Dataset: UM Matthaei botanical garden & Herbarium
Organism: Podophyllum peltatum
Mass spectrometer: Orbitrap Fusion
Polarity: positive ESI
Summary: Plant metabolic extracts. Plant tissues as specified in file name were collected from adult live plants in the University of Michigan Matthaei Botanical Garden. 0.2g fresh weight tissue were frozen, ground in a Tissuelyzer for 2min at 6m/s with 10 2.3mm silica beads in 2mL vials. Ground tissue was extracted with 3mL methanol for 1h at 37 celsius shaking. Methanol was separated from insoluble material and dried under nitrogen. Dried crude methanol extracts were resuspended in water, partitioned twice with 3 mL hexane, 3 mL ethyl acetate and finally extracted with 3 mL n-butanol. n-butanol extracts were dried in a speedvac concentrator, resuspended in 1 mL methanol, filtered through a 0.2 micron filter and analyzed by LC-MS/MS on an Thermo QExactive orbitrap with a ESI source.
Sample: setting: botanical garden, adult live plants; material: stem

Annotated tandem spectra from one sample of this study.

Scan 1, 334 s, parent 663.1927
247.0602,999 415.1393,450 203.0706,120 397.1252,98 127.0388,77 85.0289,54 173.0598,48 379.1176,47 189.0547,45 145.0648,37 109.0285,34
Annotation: Ion C31H35O16+, likely [M+H]+ of C31H34O16; structure open. Likely class: Lignan glycosides. (p = 0.96).
Ranked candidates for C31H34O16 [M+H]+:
  COc1cc(C2c3cc4c(c(OC5OC(COC(=O)CC(=O)O)C(O)C(O)C5O)c3CC3COC(=O)C32)OCO4)cc(OC)c1OC (in silico): 11%
  something else: 89%
Peak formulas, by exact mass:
  415.1393 C22H23O8+
  379.1176 C22H19O6+
  247.0602 C13H11O5+
  203.0706 C12H11O3+
  189.0547 C11H9O3+
  173.0598 C11H9O2+
  127.0388 C6H7O3+
  85.0289 C4H5O2+

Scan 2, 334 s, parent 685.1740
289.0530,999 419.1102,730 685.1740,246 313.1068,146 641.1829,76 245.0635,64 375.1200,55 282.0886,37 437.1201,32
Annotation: Ion C31H34NaO16+, likely [M+Na]+ of C31H34O16; structure open. Likely class: Lignan lactones. (p = 0.95).
Ranked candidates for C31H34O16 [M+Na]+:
  COc1cc(C2c3cc4c(cc3C(OC3OC(COC(=O)CC(=O)O)C(O)C(O)C3O)C3COC(=O)C23)OCO4)cc(OC)c1OC (in silico): 16%
  something else: 84%
Peak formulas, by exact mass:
  685.1740 C31H34NaO16+ precursor
  641.1829 C30H34NaO14+ loss of CO2
  419.1102 C22H20NaO7+
  375.1200 C21H20NaO5+
  313.1068 C18H17O5+
  289.0530 C9H14NaO9+
  245.0635 C8H14NaO7+

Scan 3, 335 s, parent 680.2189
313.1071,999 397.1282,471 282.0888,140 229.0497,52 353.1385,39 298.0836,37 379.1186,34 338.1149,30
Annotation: Ion C31H38NO16+, likely [M+NH4]+ of C31H34O16; structure open. Likely class: Lignan lactones. (p = 0.95).
Ranked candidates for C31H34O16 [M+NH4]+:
  COc1cc(C2c3cc4c(cc3C(OC3OC(COC(=O)CC(=O)O)C(O)C(O)C3O)C3COC(=O)C23)OCO4)cc(OC)c1OC (in silico): 18%
  something else: 82%
Peak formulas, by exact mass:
  397.1282 C22H21O7+
  313.1071 C18H17O5+
  282.0888 C17H14O4+•
  229.0497 C13H9O4+

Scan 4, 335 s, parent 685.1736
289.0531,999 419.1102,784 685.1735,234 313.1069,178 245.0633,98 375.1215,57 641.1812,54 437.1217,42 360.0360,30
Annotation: Ion C31H34NaO16+, likely [M+Na]+ of C31H34O16; structure open. Likely class: Lignan lactones. (p = 0.95).
Ranked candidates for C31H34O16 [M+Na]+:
  COc1cc(C2c3cc4c(cc3C(OC3OC(COC(=O)CC(=O)O)C(O)C(O)C3O)C3COC(=O)C23)OCO4)cc(OC)c1OC (in silico): 16%
  something else: 84%
Peak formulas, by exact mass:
  685.1735 C31H34NaO16+ precursor
  419.1102 C22H20NaO7+
  313.1069 C18H17O5+
  289.0531 C9H14NaO9+
  245.0633 C8H14NaO7+

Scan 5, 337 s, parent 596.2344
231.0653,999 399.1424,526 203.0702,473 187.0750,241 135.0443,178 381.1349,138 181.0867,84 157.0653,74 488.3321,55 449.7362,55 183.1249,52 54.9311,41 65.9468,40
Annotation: Ion C28H38NO13+, likely [M+NH4]+ of C28H34O13; structure open. Likely class: Lignan glycosides. (p = 0.99).
Ranked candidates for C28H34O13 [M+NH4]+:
  Podorhizol beta-glucoside, COc1cc(C(OC2OC(CO)C(O)C(O)C2O)C2C(=O)OCC2Cc2ccc3c(c2)OCO3)cc(OC)c1OC: 44%
  COc1cc(C2c3cc4c(cc3CC(CO)C2C(=O)OC2OC(CO)C(O)C(O)C2O)OCO4)cc(OC)c1OC: 5%
  something else: 51%
Peak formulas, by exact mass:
  399.1424 C22H23O7+
  231.0653 C13H11O4+
  203.0702 C12H11O3+
  187.0750 C12H11O2+
  181.0867 C10H13O3+
  157.0653 C11H9O+
  135.0443 C8H7O2+

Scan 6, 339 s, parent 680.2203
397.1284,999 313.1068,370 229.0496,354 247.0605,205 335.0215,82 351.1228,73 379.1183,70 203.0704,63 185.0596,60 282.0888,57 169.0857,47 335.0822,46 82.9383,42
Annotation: Ion C31H38NO16+, likely [M+NH4]+ of C31H34O16; structure open. (p = 0.91).
Ranked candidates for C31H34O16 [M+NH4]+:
  COc1cc(C2c3cc4c(cc3C(OC3OC(COC(=O)CC(=O)O)C(O)C(O)C3O)C3COC(=O)C23)OCO4)cc(OC)c1OC (in silico): 18%
  something else: 82%
Peak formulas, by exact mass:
  397.1284 C22H21O7+
  379.1183 C22H19O6+
  351.1228 C21H19O5+
  335.0822 C9H19O13+
  313.1068 C18H17O5+
  247.0605 C13H11O5+
  229.0496 C13H9O4+
  203.0704 C12H11O3+
  185.0596 C12H9O2+
  169.0857 C9H13O3+

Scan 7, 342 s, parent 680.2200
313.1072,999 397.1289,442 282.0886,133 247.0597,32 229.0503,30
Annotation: Ion C31H38NO16+, likely [M+NH4]+ of C31H34O16; structure open. Likely class: Lignan lactones. (p = 0.95).
Ranked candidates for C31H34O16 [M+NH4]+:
  COc1cc(C2c3cc4c(cc3C(OC3OC(COC(=O)CC(=O)O)C(O)C(O)C3O)C3COC(=O)C23)OCO4)cc(OC)c1OC (in silico): 18%
  something else: 82%
Peak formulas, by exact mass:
  397.1289 C22H21O7+
  313.1072 C18H17O5+
  282.0886 C17H14O4+•

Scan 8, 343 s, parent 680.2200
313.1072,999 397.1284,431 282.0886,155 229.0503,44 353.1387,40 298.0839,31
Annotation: Ion C31H38NO16+, likely [M+NH4]+ of C31H34O16; structure open. Likely class: Lignan lactones. (p = 0.95).
Ranked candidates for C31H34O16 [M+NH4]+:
  COc1cc(C2c3cc4c(cc3C(OC3OC(COC(=O)CC(=O)O)C(O)C(O)C3O)C3COC(=O)C23)OCO4)cc(OC)c1OC (in silico): 18%
  something else: 82%
Peak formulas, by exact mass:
  397.1284 C22H21O7+
  353.1387 C21H21O5+
  313.1072 C18H17O5+
  282.0886 C17H14O4+•
  229.0503 C13H9O4+

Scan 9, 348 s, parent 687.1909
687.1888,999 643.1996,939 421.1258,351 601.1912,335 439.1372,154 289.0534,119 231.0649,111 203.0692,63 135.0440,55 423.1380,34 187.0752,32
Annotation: Ion C31H36NaO16+, likely [M+Na]+ of C31H36O16; structure open. (p = 0.99).
Peak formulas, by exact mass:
  687.1888 C31H36NaO16+ precursor
  643.1996 C30H36NaO14+ loss of CO2
  421.1258 C22H22NaO7+
  289.0534 C9H14NaO9+
  231.0649 C13H11O4+
  135.0440 C8H7O2+

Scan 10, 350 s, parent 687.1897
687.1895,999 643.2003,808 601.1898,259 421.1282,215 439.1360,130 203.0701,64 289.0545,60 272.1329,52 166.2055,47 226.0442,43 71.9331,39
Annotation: Ion C31H36NaO16+, likely [M+Na]+ of C31H36O16; structure open. (p = 0.98).
Peak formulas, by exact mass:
  687.1895 C31H36NaO16+ precursor
  643.2003 C30H36NaO14+ loss of CO2
  601.1898 C28H34NaO13+ loss of C3H2O3
  439.1360 C22H24NaO8+
  203.0701 C12H11O3+

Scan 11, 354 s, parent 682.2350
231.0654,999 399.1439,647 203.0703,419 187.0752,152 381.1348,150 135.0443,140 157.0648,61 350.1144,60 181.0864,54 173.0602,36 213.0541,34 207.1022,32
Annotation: Tentative composition C31H40NO16+. (p = 0.87).
Peak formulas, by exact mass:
  399.1439 C22H23O7+
  381.1348 C22H21O6+
  231.0654 C13H11O4+
  203.0703 C12H11O3+
  187.0752 C12H11O2+
  181.0864 C10H13O3+
  157.0648 C11H9O+
  135.0443 C8H7O2+

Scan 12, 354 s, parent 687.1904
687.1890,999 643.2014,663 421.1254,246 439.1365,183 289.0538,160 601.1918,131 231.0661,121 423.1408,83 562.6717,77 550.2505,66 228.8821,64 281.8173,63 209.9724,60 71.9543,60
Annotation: Ion C31H36NaO16+, likely [M+Na]+ of C31H36O16; structure open. (p = 0.95).
Peak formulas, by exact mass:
  687.1890 C31H36NaO16+ precursor
  643.2014 C30H36NaO14+ loss of CO2
  439.1365 C22H24NaO8+
  423.1408 C22H24NaO7+
  421.1254 C22H22NaO7+
  289.0538 C9H14NaO9+
  231.0661 C13H11O4+

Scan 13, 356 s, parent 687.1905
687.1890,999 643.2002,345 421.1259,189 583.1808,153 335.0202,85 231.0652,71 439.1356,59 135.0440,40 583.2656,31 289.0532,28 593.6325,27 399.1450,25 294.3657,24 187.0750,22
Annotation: The ion is C31H36NaO16+. (p = 0.92).
Peak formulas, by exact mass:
  687.1890 C31H36NaO16+ precursor
  643.2002 C30H36NaO14+ loss of CO2
  439.1356 C22H24NaO8+
  421.1259 C22H22NaO7+
  399.1450 C22H23O7+
  289.0532 C9H14NaO9+
  231.0652 C13H11O4+
  187.0750 C12H11O2+
  135.0440 C8H7O2+

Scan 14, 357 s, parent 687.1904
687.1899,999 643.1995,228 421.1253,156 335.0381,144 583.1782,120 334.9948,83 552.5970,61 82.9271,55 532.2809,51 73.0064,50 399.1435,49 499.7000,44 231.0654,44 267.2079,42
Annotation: The ion is C31H36NaO16+. (p = 0.93).
Peak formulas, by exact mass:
  687.1899 C31H36NaO16+ precursor
  643.1995 C30H36NaO14+ loss of CO2
  583.1782 C28H32NaO12+
  421.1253 C22H22NaO7+
  335.0381 C13H12NaO9+
  231.0654 C13H11O4+

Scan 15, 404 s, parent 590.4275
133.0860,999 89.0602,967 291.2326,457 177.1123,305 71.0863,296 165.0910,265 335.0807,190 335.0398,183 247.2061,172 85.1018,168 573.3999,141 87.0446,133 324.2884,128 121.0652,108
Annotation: The ion is C31H60NO9+. Likely class: Phenol ethers. (p = 1.00).
Peak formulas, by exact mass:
  573.3999 C31H57O9+ loss of NH3
  324.2884 C20H38NO2+
  291.2326 C19H31O2+
  247.2061 C17H27O+
  165.0910 C10H13O2+
  121.0652 C8H9O+
  87.0446 C4H7O2+
  85.1018 C6H13+
  71.0863 C5H11+

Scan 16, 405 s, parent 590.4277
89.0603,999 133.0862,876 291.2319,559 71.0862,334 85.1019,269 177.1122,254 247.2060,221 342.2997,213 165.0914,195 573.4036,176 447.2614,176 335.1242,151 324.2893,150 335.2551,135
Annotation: The ion is C31H60NO9+. Likely class: Phenol ethers. (p = 1.00).
Peak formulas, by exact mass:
  447.2614 C22H39O9+
  342.2997 C20H40NO3+
  324.2893 C20H38NO2+
  291.2319 C19H31O2+
  247.2060 C17H27O+
  165.0914 C10H13O2+
  85.1019 C6H13+
  71.0862 C5H11+

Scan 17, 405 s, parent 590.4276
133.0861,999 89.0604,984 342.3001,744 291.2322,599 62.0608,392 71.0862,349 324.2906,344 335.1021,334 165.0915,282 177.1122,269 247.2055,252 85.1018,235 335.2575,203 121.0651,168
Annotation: The ion is C31H60NO9+. Likely class: Phenol ethers. (p = 1.00).
Peak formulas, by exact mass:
  342.3001 C20H40NO3+
  324.2906 C20H38NO2+
  291.2322 C19H31O2+
  247.2055 C17H27O+
  165.0915 C10H13O2+
  121.0651 C8H9O+
  85.1018 C6H13+
  71.0862 C5H11+

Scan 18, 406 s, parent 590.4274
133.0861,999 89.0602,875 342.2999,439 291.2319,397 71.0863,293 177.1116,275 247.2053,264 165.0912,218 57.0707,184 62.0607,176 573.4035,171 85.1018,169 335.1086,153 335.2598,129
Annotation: The ion is C31H60NO9+. (p = 1.00).
Peak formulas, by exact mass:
  342.2999 C20H40NO3+
  291.2319 C19H31O2+
  247.2053 C17H27O+
  165.0912 C10H13O2+
  85.1018 C6H13+
  71.0863 C5H11+
  57.0707 C4H9+

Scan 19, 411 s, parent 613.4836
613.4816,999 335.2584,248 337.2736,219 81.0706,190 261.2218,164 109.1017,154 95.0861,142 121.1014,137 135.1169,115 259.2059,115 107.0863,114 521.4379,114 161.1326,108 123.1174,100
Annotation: Ion C39H65O5+, likely [M+H]+ of C39H64O5; structure open. Likely class: Glycerolipids. (p = 0.94).
Peak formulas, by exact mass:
  613.4816 C39H65O5+ precursor
  521.4379 C36H57O2+ loss of C3H8O3
  337.2736 C21H37O3+
  335.2584 C21H35O3+
  261.2218 C18H29O+
  259.2059 C18H27O+
  161.1326 C12H17+
  135.1169 C10H15+
  123.1174 C9H15+
  121.1014 C9H13+
  109.1017 C8H13+
  107.0863 C8H11+
  95.0861 C7H11+
  81.0706 C6H9+

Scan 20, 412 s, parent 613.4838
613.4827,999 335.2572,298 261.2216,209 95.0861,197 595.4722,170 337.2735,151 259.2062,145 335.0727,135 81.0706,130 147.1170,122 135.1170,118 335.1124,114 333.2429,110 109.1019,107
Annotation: Ion C39H65O5+, likely [M+H]+ of C39H64O5; structure open. (p = 0.93).
Peak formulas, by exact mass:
  613.4827 C39H65O5+ precursor
  595.4722 C39H63O4+ loss of H2O
  337.2735 C21H37O3+
  335.2572 C21H35O3+
  333.2429 C21H33O3+
  261.2216 C18H29O+
  259.2062 C18H27O+
  147.1170 C11H15+
  135.1170 C10H15+
  109.1019 C8H13+
  95.0861 C7H11+
  81.0706 C6H9+

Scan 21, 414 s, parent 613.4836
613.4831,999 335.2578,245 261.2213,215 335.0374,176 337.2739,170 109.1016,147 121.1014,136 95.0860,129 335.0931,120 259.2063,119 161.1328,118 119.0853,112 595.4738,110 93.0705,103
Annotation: Ion C39H65O5+, likely [M+H]+ of C39H64O5; structure open. Likely class: Glycerolipids. (p = 0.92).
Peak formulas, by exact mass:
  613.4831 C39H65O5+ precursor
  595.4738 C39H63O4+ loss of H2O
  337.2739 C21H37O3+
  335.2578 C21H35O3+
  261.2213 C18H29O+
  259.2063 C18H27O+
  161.1328 C12H17+
  121.1014 C9H13+
  119.0853 C9H11+
  109.1016 C8H13+
  95.0860 C7H11+
  93.0705 C7H9+

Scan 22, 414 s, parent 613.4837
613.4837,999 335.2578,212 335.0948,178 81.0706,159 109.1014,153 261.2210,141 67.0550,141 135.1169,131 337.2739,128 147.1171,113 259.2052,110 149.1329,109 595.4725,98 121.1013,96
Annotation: Ion C39H65O5+, likely [M+H]+ of C39H64O5; structure open. Likely class: Glycerolipids. (p = 0.92).
Peak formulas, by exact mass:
  613.4837 C39H65O5+ precursor
  595.4725 C39H63O4+ loss of H2O
  337.2739 C21H37O3+
  335.2578 C21H35O3+
  261.2210 C18H29O+
  259.2052 C18H27O+
  149.1329 C11H17+
  147.1171 C11H15+
  135.1169 C10H15+
  121.1013 C9H13+
  109.1014 C8H13+
  81.0706 C6H9+
  67.0550 C5H7+

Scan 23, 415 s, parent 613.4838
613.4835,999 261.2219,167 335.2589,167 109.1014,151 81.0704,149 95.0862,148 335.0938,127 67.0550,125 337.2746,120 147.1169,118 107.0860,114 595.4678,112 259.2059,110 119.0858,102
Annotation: Ion C39H65O5+, likely [M+H]+ of C39H64O5; structure open. Likely class: Glycerolipids. (p = 0.93).
Peak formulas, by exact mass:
  613.4835 C39H65O5+ precursor
  337.2746 C21H37O3+
  335.2589 C21H35O3+
  261.2219 C18H29O+
  259.2059 C18H27O+
  147.1169 C11H15+
  119.0858 C9H11+
  109.1014 C8H13+
  107.0860 C8H11+
  95.0862 C7H11+
  81.0704 C6H9+
  67.0550 C5H7+

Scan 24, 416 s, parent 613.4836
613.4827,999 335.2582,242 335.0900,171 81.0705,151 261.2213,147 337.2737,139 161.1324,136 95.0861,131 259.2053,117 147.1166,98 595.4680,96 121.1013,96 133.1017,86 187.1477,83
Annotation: Ion C39H65O5+, likely [M+H]+ of C39H64O5; structure open. Likely class: Glycerolipids. (p = 0.93).
Peak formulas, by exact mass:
  613.4827 C39H65O5+ precursor
  337.2737 C21H37O3+
  335.2582 C21H35O3+
  261.2213 C18H29O+
  259.2053 C18H27O+
  187.1477 C14H19+
  161.1324 C12H17+
  147.1166 C11H15+
  133.1017 C10H13+
  121.1013 C9H13+
  95.0861 C7H11+
  81.0705 C6H9+

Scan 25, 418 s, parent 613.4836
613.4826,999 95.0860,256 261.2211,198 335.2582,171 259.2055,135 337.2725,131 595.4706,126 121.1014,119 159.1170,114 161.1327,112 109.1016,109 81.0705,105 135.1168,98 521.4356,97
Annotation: Ion C39H65O5+, likely [M+H]+ of C39H64O5; structure open. Likely class: Glycerolipids. (p = 0.94).
Peak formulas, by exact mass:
  613.4826 C39H65O5+ precursor
  595.4706 C39H63O4+ loss of H2O
  521.4356 C36H57O2+ loss of C3H8O3
  337.2725 C21H37O3+
  335.2582 C21H35O3+
  261.2211 C18H29O+
  259.2055 C18H27O+
  161.1327 C12H17+
  159.1170 C12H15+
  135.1168 C10H15+
  121.1014 C9H13+
  109.1016 C8H13+
  95.0860 C7H11+
  81.0705 C6H9+

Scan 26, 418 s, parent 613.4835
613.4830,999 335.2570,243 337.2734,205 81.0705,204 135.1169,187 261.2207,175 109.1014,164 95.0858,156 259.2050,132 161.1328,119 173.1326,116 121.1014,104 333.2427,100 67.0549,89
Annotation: Ion C39H65O5+, likely [M+H]+ of C39H64O5; structure open. Likely class: Glycerolipids. (p = 0.95).
Peak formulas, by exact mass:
  613.4830 C39H65O5+ precursor
  337.2734 C21H37O3+
  335.2570 C21H35O3+
  333.2427 C21H33O3+
  261.2207 C18H29O+
  259.2050 C18H27O+
  173.1326 C13H17+
  161.1328 C12H17+
  135.1169 C10H15+
  121.1014 C9H13+
  109.1014 C8H13+
  95.0858 C7H11+
  81.0705 C6H9+
  67.0549 C5H7+

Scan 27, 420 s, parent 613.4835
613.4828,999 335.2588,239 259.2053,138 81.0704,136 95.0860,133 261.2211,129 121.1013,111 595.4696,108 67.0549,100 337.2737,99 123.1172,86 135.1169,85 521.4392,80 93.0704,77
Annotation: Ion C39H65O5+, likely [M+H]+ of C39H64O5; structure open. Likely class: Glycerolipids. (p = 0.96).
Peak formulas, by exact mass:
  613.4828 C39H65O5+ precursor
  595.4696 C39H63O4+ loss of H2O
  337.2737 C21H37O3+
  335.2588 C21H35O3+
  261.2211 C18H29O+
  259.2053 C18H27O+
  135.1169 C10H15+
  123.1172 C9H15+
  121.1013 C9H13+
  95.0860 C7H11+
  93.0704 C7H9+
  81.0704 C6H9+
  67.0549 C5H7+

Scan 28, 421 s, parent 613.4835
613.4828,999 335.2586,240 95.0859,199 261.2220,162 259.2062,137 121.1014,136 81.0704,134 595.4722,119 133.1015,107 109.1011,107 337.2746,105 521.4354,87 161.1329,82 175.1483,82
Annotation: Ion C39H65O5+, likely [M+H]+ of C39H64O5; structure open. (p = 0.95).
Peak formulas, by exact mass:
  613.4828 C39H65O5+ precursor
  595.4722 C39H63O4+ loss of H2O
  521.4354 C36H57O2+ loss of C3H8O3
  337.2746 C21H37O3+
  335.2586 C21H35O3+
  261.2220 C18H29O+
  259.2062 C18H27O+
  175.1483 C13H19+
  161.1329 C12H17+
  133.1015 C10H13+
  121.1014 C9H13+
  109.1011 C8H13+
  95.0859 C7H11+
  81.0704 C6H9+

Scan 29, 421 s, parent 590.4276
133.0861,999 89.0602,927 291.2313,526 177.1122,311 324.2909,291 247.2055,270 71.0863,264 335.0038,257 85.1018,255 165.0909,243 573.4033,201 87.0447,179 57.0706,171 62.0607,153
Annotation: The ion is C31H60NO9+. Likely class: Phenol ethers. (p = 1.00).
Peak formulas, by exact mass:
  573.4033 C31H57O9+ loss of NH3
  324.2909 C20H38NO2+
  291.2313 C19H31O2+
  247.2055 C17H27O+
  165.0909 C10H13O2+
  87.0447 C4H7O2+
  85.1018 C6H13+
  71.0863 C5H11+
  57.0706 C4H9+

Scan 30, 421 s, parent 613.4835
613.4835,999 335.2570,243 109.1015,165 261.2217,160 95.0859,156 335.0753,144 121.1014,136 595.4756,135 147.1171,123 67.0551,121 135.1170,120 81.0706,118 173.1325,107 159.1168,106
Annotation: Ion C39H65O5+, likely [M+H]+ of C39H64O5; structure open. (p = 0.94).
Peak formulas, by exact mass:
  613.4835 C39H65O5+ precursor
  595.4756 C39H63O4+ loss of H2O
  335.2570 C21H35O3+
  261.2217 C18H29O+
  173.1325 C13H17+
  159.1168 C12H15+
  147.1171 C11H15+
  135.1170 C10H15+
  121.1014 C9H13+
  109.1015 C8H13+
  95.0859 C7H11+
  81.0706 C6H9+
  67.0551 C5H7+

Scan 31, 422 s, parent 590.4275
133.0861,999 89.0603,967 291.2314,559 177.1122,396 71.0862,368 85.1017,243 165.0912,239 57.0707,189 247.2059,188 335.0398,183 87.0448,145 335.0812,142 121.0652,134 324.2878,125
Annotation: The ion is C31H60NO9+. (p = 1.00).
Peak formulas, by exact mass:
  291.2314 C19H31O2+
  247.2059 C17H27O+
  165.0912 C10H13O2+
  121.0652 C8H9O+
  87.0448 C4H7O2+
  85.1017 C6H13+
  71.0862 C5H11+
  57.0707 C4H9+

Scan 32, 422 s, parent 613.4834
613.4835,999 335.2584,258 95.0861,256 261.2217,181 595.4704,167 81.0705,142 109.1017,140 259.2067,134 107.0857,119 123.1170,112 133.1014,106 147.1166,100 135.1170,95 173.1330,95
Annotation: Ion C39H65O5+, likely [M+H]+ of C39H64O5; structure open. Likely class: Glycerolipids. (p = 0.95).
Peak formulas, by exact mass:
  613.4835 C39H65O5+ precursor
  595.4704 C39H63O4+ loss of H2O
  335.2584 C21H35O3+
  261.2217 C18H29O+
  259.2067 C18H27O+
  173.1330 C13H17+
  147.1166 C11H15+
  135.1170 C10H15+
  133.1014 C10H13+
  123.1170 C9H15+
  109.1017 C8H13+
  107.0857 C8H11+
  95.0861 C7H11+
  81.0705 C6H9+

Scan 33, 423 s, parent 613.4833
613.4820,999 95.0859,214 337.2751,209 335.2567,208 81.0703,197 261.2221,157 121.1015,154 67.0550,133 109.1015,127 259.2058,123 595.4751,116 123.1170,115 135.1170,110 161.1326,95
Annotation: Ion C39H65O5+, likely [M+H]+ of C39H64O5; structure open. Likely class: Glycerolipids. (p = 0.95).
Peak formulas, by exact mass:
  613.4820 C39H65O5+ precursor
  595.4751 C39H63O4+ loss of H2O
  337.2751 C21H37O3+
  335.2567 C21H35O3+
  261.2221 C18H29O+
  259.2058 C18H27O+
  161.1326 C12H17+
  135.1170 C10H15+
  123.1170 C9H15+
  121.1015 C9H13+
  109.1015 C8H13+
  95.0859 C7H11+
  81.0703 C6H9+
  67.0550 C5H7+
